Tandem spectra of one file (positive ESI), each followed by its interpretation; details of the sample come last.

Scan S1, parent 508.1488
mz[122.024]=10 = C6H4NO2+ / mz[151.037]=5 = C8H7O3+ / mz[155.070]=13 = C8H11O3+ / mz[169.045]=5 / mz[177.051]=11 / mz[183.062]=15 = C9H11O4+ / mz[225.074]=100 = C11H13O5+ / mz[226.076]=9 / mz[284.083]=5 / mz[287.088]=5 / mz[346.100]=14 / mz[348.118]=4 / mz[387.130]=6 = C14H27O10S+ / mz[506.138]=11
Annotation: C20H30NO12S+; most likely C20H29NO12S as [M+H]+. No structure assigned. It comes off at 1.0 min.
Ranked candidates for C20H29NO12S [M+H]+: COc1cc(C(CC(=O)O)SCC(N)C(=O)OC2OC(CO)C(O)C(O)C2O)cc(OC)c1O (in silico) (0.11); COc1cc(C(CC(=O)OC2OC(CO)C(O)C(O)C2O)SCC(N)C(=O)O)cc(OC)c1O (in silico) (0.03); other (0.86)

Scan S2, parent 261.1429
mz[84.043]=11 = C4H6NO+ / mz[86.095]=41 = C5H12N+ / mz[110.032]=10 / mz[130.050]=10 / mz[132.100]=61 = C6H14NO2+ / mz[133.103]=5 / mz[142.047]=6 / mz[198.112]=10 = C10H16NO3+ (loss of CH5NO2) / mz[217.044]=5 / mz[224.087]=8 / mz[242.103]=9 / mz[242.128]=6 / mz[244.114]=23 = C11H18NO5+ (loss of NH3) / mz[261.142]=100 = C11H21N2O5+ (precursor)
Annotation: Level 3: C11H20N2O5 | [M+H]+ | gamma-Glutamylleucine or isomer | CC(C)CC(N=C(O)CCC(N)C(=O)O)C(=O)O. Compound class: Organic acids and derivatives / Carboxylic acids and derivatives. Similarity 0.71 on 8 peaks. It comes off at 1.4 min.

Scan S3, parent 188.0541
mz[96.045]=5 = C5H6NO+ (loss of C2H4O4) / mz[102.053]=9 = C4H8NO2+ (loss of C3H2O3) / mz[114.053]=11 = C5H8NO2+ (loss of C2H2O3) / mz[124.039]=8 = C6H6NO2+ (loss of CH2O2 + H2O) / mz[142.049]=87 = C6H8NO3+ (loss of CH2O2) / mz[143.051]=6 / mz[152.031]=3 / mz[170.044]=100 = C7H8NO4+ (loss of H2O) / mz[171.047]=5 / mz[188.054]=28 = C7H10NO5+ (precursor)
Annotation: Composition C7H10NO5+; not identified further. Likely class: Carboxylic acids and derivatives. It comes off at 0.4 min.

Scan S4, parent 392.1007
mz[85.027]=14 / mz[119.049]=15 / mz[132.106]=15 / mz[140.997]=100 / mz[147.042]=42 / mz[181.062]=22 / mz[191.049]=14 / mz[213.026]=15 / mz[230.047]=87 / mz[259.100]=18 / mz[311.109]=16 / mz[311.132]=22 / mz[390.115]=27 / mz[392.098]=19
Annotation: Not annotated. It comes off at 0.5 min.

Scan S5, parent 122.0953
mz[79.052]=2 / mz[103.051]=3 / mz[105.069]=100 = C8H9+ (loss of NH3) / mz[106.075]=2 / mz[114.964]=3 / mz[120.078]=2 / mz[122.096]=88 = C8H12N+ (precursor)
Annotation: Composition C8H12N+; not identified further. Likely class: Benzene and substituted derivatives. It comes off at 1.1 min.

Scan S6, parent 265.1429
mz[115.047]=5 / mz[120.082]=9 / mz[135.074]=6 / mz[145.027]=23 = C9H5O2+ / mz[151.073]=7 = C9H11O2+ / mz[171.029]=5 / mz[174.010]=7 / mz[177.054]=100 = C10H9O3+ (loss of C5H12O) / mz[178.054]=9 / mz[201.133]=6 / mz[235.140]=5 / mz[238.969]=5 / mz[243.079]=8 / mz[248.122]=6
Annotation: C15H21O4+; most likely C15H20O4 as [M+H]+. No structure assigned. Likely class: Cinnamic acids and derivatives. It comes off at 1.5 min.
Ranked candidates for C15H20O4 [M+H]+: CCC(C)COC(=O)C=Cc1ccc(O)c(OC)c1 (0.05); COc1cc(C=CC(=O)OCCC(C)C)ccc1O (0.04); pentyl 3-(4-hydroxy-3-methoxyphenyl)prop-2-enoate, CCCCCOC(=O)C=Cc1ccc(O)c(OC)c1 (0.04); other (0.87)

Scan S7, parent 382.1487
mz[162.075]=4 = C6H12NO4+ / mz[188.057]=5 / mz[189.077]=9 / mz[192.053]=6 / mz[202.085]=39 = C12H12NO2+ / mz[220.095]=51 = C12H14NO3+ / mz[221.095]=4 = C16H13O+ / mz[252.068]=39 = C8H14NO8+ / mz[253.081]=4 / mz[294.154]=5 / mz[380.083]=4 / mz[380.134]=6 / mz[380.193]=11 / mz[382.150]=100 = C18H24NO8+ (precursor)
Annotation: Composition C18H24NO8+; not identified further. Another ion of the same compound would help confirm this. It comes off at 1.2 min.

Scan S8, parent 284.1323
mz[85.027]=53 = C4H5O2+ / mz[87.045]=6 / mz[91.037]=6 = C3H7O3+ / mz[97.027]=16 = C5H5O2+ / mz[122.081]=8 / mz[127.038]=24 = C6H7O3+ / mz[145.048]=83 = C6H9O4+ / mz[152.055]=100 = C4H10NO5+ / mz[153.060]=6 / mz[163.059]=51 = C6H11O5+ / mz[180.084]=11 = C6H14NO5+ / mz[221.033]=9 / mz[267.105]=21 = C10H19O8+ (loss of NH3) / mz[284.135]=11
Annotation: Composition C10H22NO8+; not identified further. It comes off at 0.6 min.

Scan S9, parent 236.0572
mz[102.054]=10 = C4H8NO2+ / mz[104.050]=8 / mz[119.052]=8 = C5H11OS+ / mz[124.037]=14 = C6H6NO2+ / mz[142.049]=59 = C6H8NO3+ (loss of C2H6O2S) / mz[147.043]=17 / mz[150.056]=10 = C5H12NO2S+ (loss of C3H2O3) / mz[170.043]=31 = C7H8NO4+ (loss of CH6OS) / mz[188.055]=86 = C7H10NO5+ (loss of CH4S) / mz[190.053]=100 = C7H12NO3S+ (loss of CH2O2) / mz[191.056]=8 / mz[192.060]=9 / mz[218.045]=13 = C8H12NO4S+ (loss of H2O) / mz[236.057]=35 = C8H14NO5S+ (precursor)
Annotation: C8H14NO5S+; most likely C8H13NO5S as [M+H]+. No structure assigned. Likely class: Carboxylic acids and derivatives. It comes off at 1.3 min.
Ranked candidates for C8H13NO5S [M+H]+: 2-[(2-carboxyacetyl)amino]-4-methylsulfanylbutanoic acid, CSCCC(NC(=O)CC(=O)O)C(=O)O (in silico) (0.14); CSCC(NC(=O)C(C)C(=O)O)C(=O)O (0.03); other (0.83)

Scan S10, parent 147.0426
mz[91.054]=2 = C7H7+ (loss of C2O2) / mz[119.048]=15 = C8H7O+ (loss of CO) / mz[128.048]=1 / mz[147.043]=100 = C9H7O2+ (precursor)
Annotation: Composition C9H7O2+; not identified further. It comes off at 1.1 min.

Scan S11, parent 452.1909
mz[147.044]=6 = C9H7O2+ / mz[172.076]=4 = C11H10NO+ / mz[188.070]=4 = C11H10NO2+ / mz[202.085]=9 = C12H12NO2+ / mz[218.080]=12 = C12H12NO3+ / mz[219.082]=3 / mz[230.117]=11 = C14H16NO2+ / mz[231.118]=4 / mz[232.095]=4 = C13H14NO3+ / mz[272.127]=29 = C16H18NO3+ / mz[273.130]=5 / mz[290.139]=25 / mz[291.138]=6 / mz[452.190]=100 = C22H30NO9+ (precursor)
Annotation: C22H30NO9+; most likely C22H29NO9 as [M+H]+. No structure assigned. Likely class: Quinolines and derivatives. It comes off at 1.5 min.

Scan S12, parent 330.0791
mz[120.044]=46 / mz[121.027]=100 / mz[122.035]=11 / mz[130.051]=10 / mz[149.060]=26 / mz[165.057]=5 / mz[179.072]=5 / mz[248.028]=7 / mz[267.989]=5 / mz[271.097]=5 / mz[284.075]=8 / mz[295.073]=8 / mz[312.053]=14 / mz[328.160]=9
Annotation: Unassigned. It comes off at 1.0 min.

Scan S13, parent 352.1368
mz[144.078]=3 = C10H10N+ / mz[160.073]=2 / mz[161.058]=1 / mz[173.083]=1 / mz[185.097]=1 / mz[190.085]=52 = C11H12NO2+ / mz[191.088]=8 / mz[350.129]=1 / mz[352.138]=100 = C17H22NO7+ (precursor)
Annotation: C17H22NO7+; most likely C17H21NO7 as [M+H]+. No structure assigned. It comes off at 1.5 min.
Ranked candidates for C17H21NO7 [M+H]+: Cn1c(=O)cc(COC2OC(CO)C(O)C(O)C2O)c2ccccc21 (in silico) (0.09); Cn1c(COC2OC(CO)C(O)C(O)C2O)cc(=O)c2ccccc21 (in silico) (0.08); other (0.83)

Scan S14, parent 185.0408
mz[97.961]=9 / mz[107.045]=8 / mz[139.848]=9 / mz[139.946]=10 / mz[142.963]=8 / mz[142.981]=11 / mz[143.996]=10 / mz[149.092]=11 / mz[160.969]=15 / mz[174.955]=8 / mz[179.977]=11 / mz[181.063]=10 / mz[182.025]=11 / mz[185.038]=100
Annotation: Unassigned. It comes off at 1.1 min.

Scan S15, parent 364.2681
mz[121.098]=4 / mz[128.070]=6 = C6H10NO2+ / mz[147.042]=2 / mz[161.095]=3 / mz[292.226]=3 / mz[326.232]=2 / mz[328.249]=7 / mz[344.238]=4 / mz[346.257]=100 = C18H36NO5+ (loss of H2O) / mz[347.263]=19 / mz[362.122]=7 / mz[362.191]=2 / mz[362.248]=3 / mz[364.267]=45 = C18H38NO6+ (precursor)
Annotation: C18H38NO6+; most likely C18H37NO6 as [M+H]+. No structure assigned. It comes off at 1.7 min.
Ranked candidates for C18H37NO6 [M+H]+: OCCCC(O)CCCCCCCCC(O)C1NC(CO)C(O)C1O (0.11); OCCCC(O)C(O)CCCCCCCCC1NC(CO)C(O)C1O (0.04); OCCCCC(O)CCCCCCCC(O)C1NC(CO)C(O)C1O (in silico) (0.04); other (0.81)

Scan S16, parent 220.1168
mz[85.063]=2 = C5H9O+ / mz[90.054]=17 = C3H8NO2+ / mz[113.054]=2 / mz[116.032]=3 = C4H6NO3+ / mz[124.075]=5 = C7H10NO+ (loss of C2H8O4) / mz[142.085]=1 = C7H12NO2+ (loss of C2H6O3) / mz[147.044]=6 / mz[148.048]=3 / mz[173.905]=1 / mz[184.095]=7 = C9H14NO3+ (loss of 2 H2O) / mz[185.099]=1 / mz[189.102]=1 / mz[202.106]=11 = C9H16NO4+ (loss of H2O) / mz[220.117]=100 = C9H18NO5+ (precursor)
Annotation: C9H17NO5, [M+H]+: pantothenic acid or an isomer (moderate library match). CC(C)(CO)C(O)C(=O)NCCC(=O)O. Belongs to Organooxygen compounds. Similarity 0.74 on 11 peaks. It comes off at 1.1 min.

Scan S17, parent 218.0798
mz[86.093]=1 / mz[132.078]=1 / mz[144.081]=1 = C10H10N+ (loss of C2H2O3) / mz[159.067]=2 / mz[159.993]=1 / mz[172.077]=1 / mz[173.082]=13 / mz[174.090]=2 = C11H12NO+ (loss of CO2) / mz[185.042]=1 / mz[189.045]=1 / mz[200.070]=4 = C12H10NO2+ (loss of H2O) / mz[208.753]=1 / mz[218.080]=100 = C12H12NO3+ (precursor)
Annotation: Composition C12H12NO3+; not identified further. Likely class: Quinolines and derivatives. It comes off at 1.6 min.

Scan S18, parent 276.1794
mz[85.028]=14 = C4H5O2+ / mz[136.079]=8 / mz[144.102]=13 = C7H14NO2+ / mz[145.048]=23 = C6H9O4+ / mz[163.086]=6 / mz[167.095]=6 / mz[172.942]=8 / mz[198.034]=6 / mz[212.075]=6 / mz[234.949]=17 / mz[254.950]=8 / mz[259.762]=6 / mz[261.043]=6 / mz[276.179]=100 = C13H26NO5+ (precursor)
Annotation: [M+H]+ of CAR 6:0;O, C13H25NO5 (rule-based lipid annotation). It comes off at 1.2 min.

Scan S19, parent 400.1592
mz[105.031]=1 / mz[109.028]=1 = C6H5O2+ / mz[121.064]=29 = C8H9O+ / mz[122.068]=2 / mz[127.039]=4 = C6H7O3+ / mz[145.047]=1 / mz[152.106]=13 = C9H14NO+ / mz[153.109]=1 / mz[187.058]=2 = C8H11O5+ / mz[205.068]=1 / mz[314.160]=2 / mz[356.171]=7 / mz[357.169]=1 / mz[400.159]=100 = C18H26NO9+ (precursor)
Annotation: C18H26NO9+; most likely C18H25NO9 as [M+H]+. No structure assigned. Likely class: Organooxygen compounds. It comes off at 1.2 min.
Ranked candidates for C18H25NO9 [M+H]+: CNCCc1ccc(OC2OC(COC(=O)CC(=O)O)C(O)C(O)C2O)cc1 (in silico) (0.22); other (0.78)

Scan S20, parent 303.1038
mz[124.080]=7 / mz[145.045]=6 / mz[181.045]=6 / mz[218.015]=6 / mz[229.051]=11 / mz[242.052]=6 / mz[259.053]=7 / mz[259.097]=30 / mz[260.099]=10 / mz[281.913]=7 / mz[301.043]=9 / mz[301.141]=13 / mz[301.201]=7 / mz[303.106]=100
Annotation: Not annotated. It comes off at 0.9 min.

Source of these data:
Organism or sample type: Citrus sinensis
MS platform: maXis 4G
Preparation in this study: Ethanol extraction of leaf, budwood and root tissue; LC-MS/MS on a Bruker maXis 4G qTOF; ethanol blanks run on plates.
Genotype: rootstock Sour Orange
Strain: Parson Brown scion
Material: Roots
Disease rating: 2.5
Setting: orchard grove
Health: Survivor
Extract: ethanol
Dataset: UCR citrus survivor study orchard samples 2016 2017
